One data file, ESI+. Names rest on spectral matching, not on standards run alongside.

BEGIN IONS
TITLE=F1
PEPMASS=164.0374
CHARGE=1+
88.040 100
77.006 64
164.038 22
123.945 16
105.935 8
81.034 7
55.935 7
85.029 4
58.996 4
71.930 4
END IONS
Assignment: Ion formula C5H10NO3S+; adduct and structure open. It comes off at 74 s.
Assigned peaks: 164.038 C5H10NO3S+ (precursor); 88.040 C3H6NO2+ (loss of C2H4OS); 85.029 C4H5O2+ (loss of CH5NOS); 81.034 C5H5O+ (loss of H5NO2S); 77.006 C2H5OS+ (loss of C3H5NO2); 58.996 C2H3S+

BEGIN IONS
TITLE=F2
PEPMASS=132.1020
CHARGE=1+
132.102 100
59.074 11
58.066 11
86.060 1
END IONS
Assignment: Ion formula C6H14NO2+; adduct and structure open. It comes off at 73 s.
Assigned peaks: 132.102 C6H14NO2+ (precursor); 86.060 C4H8NO+ (loss of C2H6O); 58.066 C3H8N+ (loss of C3H6O2)
Chance of each structure for C6H14NO2 [M]+: 0.24 2-hydroxy-4,4-dimethylmorpholin-4-ium, C[N+]1(C)CCOC(O)C1; 0.76 not listed

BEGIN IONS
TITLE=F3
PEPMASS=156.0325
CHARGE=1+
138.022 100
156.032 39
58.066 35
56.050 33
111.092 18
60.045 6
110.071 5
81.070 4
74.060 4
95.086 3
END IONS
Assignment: [M+H]+, C3H9NO4S, NC(CO)CS(=O)(=O)O, Cysteinolic acid [level 2] Isomers are not excluded. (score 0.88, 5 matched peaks). It comes off at 75 s.
Assigned peaks: 156.032 C3H10NO4S+ (precursor); 138.022 C3H8NO3S+ (loss of H2O); 74.060 C3H8NO+ (loss of H2O3S); 60.045 C2H6NO+ (loss of CH4O3S); 58.066 C3H8N+ (loss of H2O4S); 56.050 C3H6N+ (loss of H4O4S)

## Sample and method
Source: Pavona decussata
MS platform: ThermoTM Q-ExactiveTM mass spectrometer
Preparation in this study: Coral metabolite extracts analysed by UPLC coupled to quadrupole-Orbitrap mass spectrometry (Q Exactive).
Study design: Thermal stress bleaching of the coral Pavona decussata was modelled by heating aquarium water from 26 C to 35 C. Metabolite extracts were compared between groups by LC-MS.
Sample: material: coral
Project: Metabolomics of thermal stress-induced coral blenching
